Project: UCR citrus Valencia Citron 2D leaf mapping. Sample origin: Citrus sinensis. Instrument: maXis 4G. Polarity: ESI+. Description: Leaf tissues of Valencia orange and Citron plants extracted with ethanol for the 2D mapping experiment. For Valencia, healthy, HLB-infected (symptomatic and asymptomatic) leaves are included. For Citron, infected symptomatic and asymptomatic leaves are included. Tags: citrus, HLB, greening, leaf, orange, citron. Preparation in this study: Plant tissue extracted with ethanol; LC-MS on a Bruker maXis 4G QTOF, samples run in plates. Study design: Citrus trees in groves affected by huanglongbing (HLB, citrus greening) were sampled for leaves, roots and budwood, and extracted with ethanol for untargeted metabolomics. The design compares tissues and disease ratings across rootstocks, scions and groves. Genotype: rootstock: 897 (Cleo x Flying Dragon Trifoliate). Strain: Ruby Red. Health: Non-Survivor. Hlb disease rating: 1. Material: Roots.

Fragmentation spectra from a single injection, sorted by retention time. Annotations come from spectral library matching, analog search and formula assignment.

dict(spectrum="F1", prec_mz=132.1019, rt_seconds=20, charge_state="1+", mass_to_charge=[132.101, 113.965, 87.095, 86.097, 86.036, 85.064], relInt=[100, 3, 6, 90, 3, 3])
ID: Likely formula C6H13NO2 ([M+H]+, ion C6H14NO2+). Likely class: Carboxylic acids and derivatives. (p = 0.96).
Chance of each structure for C6H13NO2 [M+H]+: 10% 2-(propylamino)propanoic acid, CCCNC(C)C(=O)O; 9% Leucine, CC(C)CC(N)C(=O)O; 81% none of these
Peak assignments: 86.097 C5H12N+ loss of CH2O2; 132.101 C6H14NO2+ precursor

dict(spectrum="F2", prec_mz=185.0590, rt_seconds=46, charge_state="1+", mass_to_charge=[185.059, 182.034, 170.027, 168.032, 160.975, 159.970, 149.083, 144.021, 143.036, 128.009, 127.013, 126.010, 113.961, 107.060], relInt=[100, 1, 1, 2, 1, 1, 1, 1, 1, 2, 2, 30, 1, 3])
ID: Likely formula C7H9ClN4 ([M+H]+, ion C7H10ClN4+). (p = 0.96).
Chance of each structure for C7H9ClN4 [M+H]+: 36% 2-[(6-chloro-3-pyridinyl)methyl]guanidine, NC(N)=NCc1ccc(Cl)nc1; 64% none of these
Peak assignments: 107.060 C6H7N2+ loss of CH3ClN2; 126.010 C6H5ClN+ loss of CH5N3; 143.036 C6H8ClN2+ loss of CH2N2; 149.083 C7H9N4+ loss of HCl; 168.032 C7H7ClN3+ loss of NH3; 185.059 C7H10ClN4+ precursor

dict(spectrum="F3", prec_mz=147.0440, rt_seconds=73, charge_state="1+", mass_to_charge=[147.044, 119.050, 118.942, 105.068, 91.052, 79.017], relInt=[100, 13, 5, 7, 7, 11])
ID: Composition C9H7O2+; not identified further. (p = 0.98).
Peak assignments: 79.017 C5H3O+ loss of C4H4O; 119.050 C8H7O+ loss of CO; 147.044 C9H7O2+ precursor

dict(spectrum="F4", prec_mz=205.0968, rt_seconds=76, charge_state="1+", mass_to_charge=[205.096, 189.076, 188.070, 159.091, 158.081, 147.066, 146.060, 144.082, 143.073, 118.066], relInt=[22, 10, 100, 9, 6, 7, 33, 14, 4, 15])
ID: [M+H]+ of Tryptophan (C11H12N2O2); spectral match. NC(Cc1c[nH]c2ccccc12)C(=O)O Alternative with the same formula: O=C(O)CNCc1c[nH]c2ccccc12.
Peak assignments: 118.066 C8H8N+ loss of C3H5NO2; 146.060 C9H8NO+ loss of C2H5NO; 159.091 C10H11N2+ loss of CH2O2; 188.070 C11H10NO2+ loss of NH3; 205.096 C11H13N2O2+ precursor

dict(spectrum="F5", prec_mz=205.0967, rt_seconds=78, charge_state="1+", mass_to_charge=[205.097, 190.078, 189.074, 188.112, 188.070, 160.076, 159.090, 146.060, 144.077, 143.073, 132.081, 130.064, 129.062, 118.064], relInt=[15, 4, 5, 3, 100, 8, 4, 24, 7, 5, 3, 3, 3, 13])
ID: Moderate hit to Tryptophan, c1(CC(N)C(=O)O)c[nH]c2ccccc12; C11H12N2O2 as [M+H]+. The formula is firmer than the structure. Alternative with the same formula: O=C(O)CNCc1c[nH]c2ccccc12.
Peak assignments: 118.064 C8H8N+ loss of C3H5NO2; 132.081 C9H10N+ loss of C2H3NO2; 146.060 C9H8NO+ loss of C2H5NO; 159.090 C10H11N2+ loss of CH2O2; 188.070 C11H10NO2+ loss of NH3; 205.097 C11H13N2O2+ precursor

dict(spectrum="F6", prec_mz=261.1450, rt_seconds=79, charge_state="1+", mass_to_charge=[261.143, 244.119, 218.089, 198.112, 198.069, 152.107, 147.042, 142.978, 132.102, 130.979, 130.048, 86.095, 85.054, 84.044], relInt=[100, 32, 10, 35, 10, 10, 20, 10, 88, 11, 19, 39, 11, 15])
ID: Formula C11H20N2O5, ion [M+H]+. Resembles gamma-Glutamylleucine (C(CC(N)C(=O)O)C(=O)NC(CC(C)C)C(=O)O) but not peak for peak; possibly an isomer.
Peak assignments: 84.044 C4H6NO+ loss of C7H15NO4; 86.095 C5H12N+ loss of C6H9NO5; 130.048 C5H8NO3+ loss of C6H13NO2; 132.102 C6H14NO2+ loss of C5H7NO3; 152.107 C9H14NO+ loss of C2H7NO4; 198.112 C10H16NO3+ loss of CH5NO2; 244.119 C11H18NO5+ loss of NH3; 261.143 C11H21N2O5+ precursor

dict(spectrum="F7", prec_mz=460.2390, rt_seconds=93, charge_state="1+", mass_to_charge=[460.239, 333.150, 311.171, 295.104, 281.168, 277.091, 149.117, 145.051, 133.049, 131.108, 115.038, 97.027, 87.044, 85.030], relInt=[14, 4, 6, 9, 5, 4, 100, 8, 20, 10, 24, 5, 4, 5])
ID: Likely formula C18H34O12 ([M+NH4]+, ion C18H38NO12+). (p = 0.91).
Peak assignments: 85.030 C4H5O2+; 97.027 C5H5O2+; 115.038 C5H7O3+; 131.108 C7H15O2+; 133.049 C5H9O4+; 149.117 C7H17O3+; 311.171 C13H27O8+ loss of C5H11NO4; 460.239 C18H38NO12+ precursor

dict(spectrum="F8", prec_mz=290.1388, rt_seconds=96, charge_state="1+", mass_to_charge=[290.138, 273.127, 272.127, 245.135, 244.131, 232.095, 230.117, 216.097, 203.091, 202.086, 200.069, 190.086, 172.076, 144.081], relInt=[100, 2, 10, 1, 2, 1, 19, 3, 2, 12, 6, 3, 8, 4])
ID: Likely formula C16H19NO4 ([M+H]+, ion C16H20NO4+). (p = 0.96).
Peak assignments: 144.081 C10H10N+ loss of C6H10O4; 172.076 C11H10NO+ loss of C5H10O3; 190.086 C11H12NO2+ loss of C5H8O2; 200.069 C12H10NO2+ loss of C4H10O2; 202.086 C12H12NO2+ loss of C4H8O2; 230.117 C14H16NO2+ loss of C2H4O2; 232.095 C13H14NO3+ loss of C3H6O; 244.131 C15H18NO2+ loss of CH2O2; 272.127 C16H18NO3+ loss of H2O; 290.138 C16H20NO4+ precursor

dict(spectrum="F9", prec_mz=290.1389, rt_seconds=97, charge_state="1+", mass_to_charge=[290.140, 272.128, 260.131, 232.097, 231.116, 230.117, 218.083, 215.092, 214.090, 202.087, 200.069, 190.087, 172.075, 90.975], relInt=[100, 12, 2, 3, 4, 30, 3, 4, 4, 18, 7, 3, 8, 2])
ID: Likely formula C16H19NO4 ([M+H]+, ion C16H20NO4+). (p = 0.94).
Peak assignments: 172.075 C11H10NO+ loss of C5H10O3; 190.087 C11H12NO2+ loss of C5H8O2; 200.069 C12H10NO2+ loss of C4H10O2; 202.087 C12H12NO2+ loss of C4H8O2; 230.117 C14H16NO2+ loss of C2H4O2; 232.097 C13H14NO3+ loss of C3H6O; 272.128 C16H18NO3+ loss of H2O; 290.140 C16H20NO4+ precursor

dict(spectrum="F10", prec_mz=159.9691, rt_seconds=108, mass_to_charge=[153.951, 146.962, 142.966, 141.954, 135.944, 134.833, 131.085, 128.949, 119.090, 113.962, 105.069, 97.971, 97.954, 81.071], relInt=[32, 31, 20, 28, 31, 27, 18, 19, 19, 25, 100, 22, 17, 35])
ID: No confident match or formula.

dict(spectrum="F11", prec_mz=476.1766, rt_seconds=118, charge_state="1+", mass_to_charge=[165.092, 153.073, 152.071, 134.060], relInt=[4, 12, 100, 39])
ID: Composition C20H30NO12+; not identified further. (p = 1.00).
Peak assignments: 134.060 C8H8NO+; 152.071 C8H10NO2+; 165.092 C10H13O2+

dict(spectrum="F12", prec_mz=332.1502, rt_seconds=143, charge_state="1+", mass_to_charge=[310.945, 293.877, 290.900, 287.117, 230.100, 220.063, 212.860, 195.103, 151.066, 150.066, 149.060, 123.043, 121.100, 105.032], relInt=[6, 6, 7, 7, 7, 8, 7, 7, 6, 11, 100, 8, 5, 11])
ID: Composition C18H22NO5+; not identified further. (p = 0.94).
Peak assignments: 121.100 C9H13+; 123.043 C7H7O2+; 149.060 C9H9O2+ loss of C9H13NO3; 230.100 C10H16NO5+ loss of C8H6

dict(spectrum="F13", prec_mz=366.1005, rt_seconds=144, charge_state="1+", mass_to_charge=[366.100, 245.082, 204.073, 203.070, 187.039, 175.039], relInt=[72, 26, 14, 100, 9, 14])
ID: Composition C17H20NO6S+; not identified further. Likely class: Coumarins and derivatives. (p = 0.98).
Peak assignments: 175.039 C10H7O3+ loss of C7H13NO3S; 187.039 C11H7O3+ loss of C6H13NO3S; 203.070 C12H11O3+ loss of C5H9NO3S; 366.100 C17H20NO6S+ precursor

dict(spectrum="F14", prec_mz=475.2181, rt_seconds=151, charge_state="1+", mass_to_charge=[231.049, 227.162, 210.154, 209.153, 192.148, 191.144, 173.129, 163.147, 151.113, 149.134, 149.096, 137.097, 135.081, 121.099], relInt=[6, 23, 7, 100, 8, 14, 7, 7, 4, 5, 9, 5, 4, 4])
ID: Composition C22H35O11+; not identified further. (p = 0.95).
Peak assignments: 135.081 C9H11O+; 137.097 C9H13O+; 149.096 C10H13O+; 151.113 C10H15O+; 163.147 C12H19+; 191.144 C13H19O+; 209.153 C13H21O2+; 227.162 C13H23O3+; 231.049 C9H11O7+

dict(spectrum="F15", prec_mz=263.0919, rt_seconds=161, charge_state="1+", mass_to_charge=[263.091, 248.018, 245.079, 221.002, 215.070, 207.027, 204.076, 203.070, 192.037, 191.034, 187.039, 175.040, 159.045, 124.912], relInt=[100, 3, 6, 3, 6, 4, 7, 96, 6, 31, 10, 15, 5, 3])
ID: Composition C14H15O5+; not identified further. (p = 1.00).
Peak assignments: 159.045 C10H7O2+ loss of C4H8O3; 175.040 C10H7O3+ loss of C4H8O2; 187.039 C11H7O3+ loss of C3H8O2; 191.034 C10H7O4+ loss of C4H8O; 203.070 C12H11O3+ loss of C2H4O2; 215.070 C13H11O3+ loss of CH4O2; 245.079 C14H13O4+ loss of H2O; 263.091 C14H15O5+ precursor

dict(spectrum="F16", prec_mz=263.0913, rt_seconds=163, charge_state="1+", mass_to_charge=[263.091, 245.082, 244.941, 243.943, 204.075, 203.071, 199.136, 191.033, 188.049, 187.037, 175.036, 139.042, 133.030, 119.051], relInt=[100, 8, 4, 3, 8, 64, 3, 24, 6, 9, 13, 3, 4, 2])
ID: Likely formula C14H14O5 ([M+H]+, ion C14H15O5+). (p = 0.95).
Chance of each structure for C14H14O5 [M+H]+: 30% Khellactone, CC1(C)Oc2ccc3ccc(=O)oc3c2C(O)C1O; 13% CC1(C)Oc2c(ccc3ccc(=O)oc23)C(O)C1O; 6% CC1(C)Oc2cc3oc(=O)ccc3cc2C(O)C1O; 5% CC1(C)Oc2ccc3c(=O)ccoc3c2C(O)C1O; 46% none of these
Peak assignments: 133.030 C8H5O2+ loss of C6H10O3; 187.037 C11H7O3+ loss of C3H8O2; 191.033 C10H7O4+ loss of C4H8O; 203.071 C12H11O3+ loss of C2H4O2; 245.082 C14H13O4+ loss of H2O; 263.091 C14H15O5+ precursor

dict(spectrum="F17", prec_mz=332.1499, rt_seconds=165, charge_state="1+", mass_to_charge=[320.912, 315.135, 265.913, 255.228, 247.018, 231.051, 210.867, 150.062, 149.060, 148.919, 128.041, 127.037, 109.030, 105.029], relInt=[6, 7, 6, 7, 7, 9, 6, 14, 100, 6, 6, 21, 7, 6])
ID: Composition C18H22NO5+; not identified further. (p = 0.97).
Peak assignments: 109.030 C6H5O2+; 149.060 C9H9O2+ loss of C9H13NO3

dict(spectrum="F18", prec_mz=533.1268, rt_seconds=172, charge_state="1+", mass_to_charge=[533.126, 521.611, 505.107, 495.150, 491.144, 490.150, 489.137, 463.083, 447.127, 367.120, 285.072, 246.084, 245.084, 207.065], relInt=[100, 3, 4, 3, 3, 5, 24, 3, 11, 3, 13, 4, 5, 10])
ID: Composition C23H26NaO13+; not identified further. (p = 0.91).
Peak assignments: 207.065 C11H11O4+; 245.084 C7H17O9+; 489.137 C22H26NaO11+ loss of CO2; 533.126 C23H26NaO13+ precursor

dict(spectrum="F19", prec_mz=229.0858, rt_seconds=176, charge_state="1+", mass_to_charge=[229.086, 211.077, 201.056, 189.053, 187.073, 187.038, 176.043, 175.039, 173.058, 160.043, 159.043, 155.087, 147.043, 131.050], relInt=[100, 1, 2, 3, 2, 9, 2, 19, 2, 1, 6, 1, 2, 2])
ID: Composition C14H13O3+; not identified further. (p = 1.00).
Peak assignments: 131.050 C9H7O+ loss of C5H6O2; 147.043 C9H7O2+ loss of C5H6O; 155.087 C12H11+ loss of C2H2O3; 159.043 C10H7O2+ loss of C4H6O; 173.058 C11H9O2+ loss of C3H4O; 175.039 C10H7O3+ loss of C4H6; 187.038 C11H7O3+ loss of C3H6; 189.053 C11H9O3+ loss of C3H4; 211.077 C14H11O2+ loss of H2O; 229.086 C14H13O3+ precursor

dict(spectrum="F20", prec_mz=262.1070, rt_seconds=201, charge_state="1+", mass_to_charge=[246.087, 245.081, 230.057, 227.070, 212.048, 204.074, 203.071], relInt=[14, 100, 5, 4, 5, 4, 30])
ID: Composition C14H16NO4+; not identified further. (p = 1.00).
Peak assignments: 203.071 C12H11O3+ loss of C2H5NO; 227.070 C14H11O3+ loss of H2O + NH3; 245.081 C14H13O4+ loss of NH3

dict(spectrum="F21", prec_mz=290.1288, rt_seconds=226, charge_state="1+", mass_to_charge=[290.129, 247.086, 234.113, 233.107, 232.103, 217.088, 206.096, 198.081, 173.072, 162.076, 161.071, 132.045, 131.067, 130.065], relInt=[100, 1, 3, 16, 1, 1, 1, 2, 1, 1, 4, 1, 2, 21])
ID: Likely formula C18H15N3O ([M+H]+, ion C18H16N3O+). (p = 0.91).
Peak assignments: 130.065 C9H8N+ loss of C9H8N2O; 132.045 C8H6NO+ loss of C10H10N2; 161.071 C9H9N2O+ loss of C9H7N; 173.072 C10H9N2O+ loss of C8H7N; 206.096 C15H12N+ loss of C3H4N2O; 233.107 C16H13N2+ loss of C2H3NO; 247.086 C16H11N2O+ loss of C2H5N; 290.129 C18H16N3O+ precursor

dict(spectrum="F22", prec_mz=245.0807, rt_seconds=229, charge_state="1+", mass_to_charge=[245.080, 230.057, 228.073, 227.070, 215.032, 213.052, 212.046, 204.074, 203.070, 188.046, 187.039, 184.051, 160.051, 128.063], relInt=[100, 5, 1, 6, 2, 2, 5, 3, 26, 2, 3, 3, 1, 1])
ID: Composition C14H13O4+; not identified further. (p = 1.00).
Peak assignments: 187.039 C11H7O3+ loss of C3H6O; 203.070 C12H11O3+ loss of C2H2O; 215.032 C12H7O4+ loss of C2H6; 227.070 C14H11O3+ loss of H2O; 245.080 C14H13O4+ precursor

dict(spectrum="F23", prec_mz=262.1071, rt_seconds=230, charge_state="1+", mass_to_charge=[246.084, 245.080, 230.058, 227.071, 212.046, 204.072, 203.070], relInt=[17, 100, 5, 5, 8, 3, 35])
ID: Composition C14H16NO4+; not identified further. (p = 1.00).
Peak assignments: 203.070 C12H11O3+ loss of C2H5NO; 227.071 C14H11O3+ loss of H2O + NH3; 245.080 C14H13O4+ loss of NH3

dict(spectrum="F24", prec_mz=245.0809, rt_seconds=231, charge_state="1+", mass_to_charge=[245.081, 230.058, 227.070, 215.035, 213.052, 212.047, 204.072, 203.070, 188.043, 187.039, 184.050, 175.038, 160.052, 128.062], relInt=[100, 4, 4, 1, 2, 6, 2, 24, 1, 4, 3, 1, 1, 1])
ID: Composition C14H13O4+; not identified further. (p = 1.00).
Peak assignments: 175.038 C10H7O3+ loss of C4H6O; 187.039 C11H7O3+ loss of C3H6O; 203.070 C12H11O3+ loss of C2H2O; 227.070 C14H11O3+ loss of H2O; 245.081 C14H13O4+ precursor

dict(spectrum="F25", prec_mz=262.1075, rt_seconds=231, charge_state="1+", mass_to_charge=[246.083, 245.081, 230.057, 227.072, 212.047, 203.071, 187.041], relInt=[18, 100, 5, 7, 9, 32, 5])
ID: Composition C14H16NO4+; not identified further. (p = 1.00).
Peak assignments: 203.071 C12H11O3+ loss of C2H5NO; 245.081 C14H13O4+ loss of NH3

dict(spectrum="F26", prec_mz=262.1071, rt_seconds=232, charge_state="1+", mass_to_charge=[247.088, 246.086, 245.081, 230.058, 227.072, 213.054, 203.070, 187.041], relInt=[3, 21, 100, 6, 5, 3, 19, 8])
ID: Composition C14H16NO4+; not identified further. (p = 1.00).
Peak assignments: 203.070 C12H11O3+ loss of C2H5NO; 245.081 C14H13O4+ loss of NH3

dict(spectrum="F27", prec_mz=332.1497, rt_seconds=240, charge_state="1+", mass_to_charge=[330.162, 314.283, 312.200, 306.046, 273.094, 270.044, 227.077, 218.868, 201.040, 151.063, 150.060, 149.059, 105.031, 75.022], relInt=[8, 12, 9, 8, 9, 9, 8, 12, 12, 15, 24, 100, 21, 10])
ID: Composition C18H22NO5+; not identified further. (p = 0.92).
Chance of each structure for C18H18O5 [M+NH4]+: 14% Diethylene glycol dibenzoate, O=C(OCCOCCOC(=O)c1ccccc1)c1ccccc1; 86% none of these
Peak assignments: 149.059 C9H9O2+ loss of C9H13NO3

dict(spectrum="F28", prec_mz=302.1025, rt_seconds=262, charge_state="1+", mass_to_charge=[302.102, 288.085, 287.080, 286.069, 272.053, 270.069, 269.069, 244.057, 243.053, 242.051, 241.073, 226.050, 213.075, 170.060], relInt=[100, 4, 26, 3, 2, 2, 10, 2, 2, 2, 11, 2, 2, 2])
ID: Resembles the [M+H]+ spectrum of 2-hydroxy-1,3-dimethoxy-10-methylacridin-9-one (COc1cc2c(c(OC)c1O)c(=O)c1ccccc1n2C, m/z 286.1074); the precursor differs by +O. So [M+H]+ of C16H15NO5. The formula is firmer than the structure.
Peak assignments: 170.060 C11H8NO+ loss of C5H8O4; 213.075 C10H13O5+ loss of C6H3N; 226.050 C13H8NO3+ loss of C3H8O2; 272.053 C14H10NO5+ loss of C2H6; 286.069 C15H12NO5+ loss of CH4; 302.102 C16H16NO5+ precursor

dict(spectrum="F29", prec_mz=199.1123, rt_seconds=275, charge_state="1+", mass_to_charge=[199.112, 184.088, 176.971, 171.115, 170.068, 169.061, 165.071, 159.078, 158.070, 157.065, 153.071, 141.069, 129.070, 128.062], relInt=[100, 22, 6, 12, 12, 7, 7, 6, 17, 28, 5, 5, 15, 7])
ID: Composition C14H15O+; not identified further. (p = 1.00).
Peak assignments: 129.070 C10H9+ loss of C4H6O; 141.069 C11H9+ loss of C3H6O; 153.071 C12H9+ loss of C2H6O; 157.065 C11H9O+ loss of C3H6; 165.071 C13H9+ loss of CH6O; 171.115 C13H15+ loss of CO; 199.112 C14H15O+ precursor

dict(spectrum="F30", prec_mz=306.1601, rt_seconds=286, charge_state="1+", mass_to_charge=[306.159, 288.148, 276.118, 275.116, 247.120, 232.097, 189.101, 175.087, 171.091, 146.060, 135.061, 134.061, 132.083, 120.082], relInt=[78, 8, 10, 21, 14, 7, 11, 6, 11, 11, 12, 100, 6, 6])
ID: Likely formula C19H19N3O ([M+H]+, ion C19H20N3O+). (p = 0.96).
Peak assignments: 120.082 C8H10N+ loss of C11H10N2O; 134.061 C8H8NO+ loss of C11H12N2; 146.060 C9H8NO+ loss of C10H12N2; 171.091 C11H11N2+ loss of C8H9NO; 175.087 C10H11N2O+ loss of C9H9N; 189.101 C11H13N2O+ loss of C8H7N; 275.116 C18H15N2O+ loss of CH5N; 288.148 C19H18N3+ loss of H2O; 306.159 C19H20N3O+ precursor

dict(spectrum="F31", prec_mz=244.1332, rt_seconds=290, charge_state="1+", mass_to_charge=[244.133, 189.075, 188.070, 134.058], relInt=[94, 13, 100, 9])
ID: Likely formula C15H17NO2 ([M+H]+, ion C15H18NO2+). Likely class: Quinolines and derivatives. (p = 0.99).
Chance of each structure for C15H17NO2 [M+H]+: 20% Cn1c(=O)c2c(c3ccccc31)OC(C)(C)CC2; 80% none of these
Peak assignments: 188.070 C11H10NO2+ loss of C4H8; 244.133 C15H18NO2+ precursor

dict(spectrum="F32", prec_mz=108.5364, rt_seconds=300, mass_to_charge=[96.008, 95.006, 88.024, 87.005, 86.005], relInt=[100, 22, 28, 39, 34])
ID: No annotation.

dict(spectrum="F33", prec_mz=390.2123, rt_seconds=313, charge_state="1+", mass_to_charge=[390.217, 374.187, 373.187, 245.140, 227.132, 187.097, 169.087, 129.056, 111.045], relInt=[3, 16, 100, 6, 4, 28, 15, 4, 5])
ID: Likely formula C18H28O8 ([M+NH4]+, ion C18H32NO8+). (p = 0.97).
Chance of each structure for C18H28O8 [M+NH4]+: 9% O=C1CCCCC(=O)OCCCOC(=O)CCCCC(=O)OCCCO1 (in silico); 5% CC1COC(=O)CCCCC(=O)OC(C)COC(=O)CCCCC(=O)O1 (in silico); 3% CC1COC(=O)CCCCC(=O)OCC(C)OC(=O)CCCCC(=O)O1 (in silico); 83% none of these
Peak assignments: 111.045 C6H7O2+; 169.087 C9H13O3+; 187.097 C9H15O4+; 373.187 C18H29O8+ loss of NH3
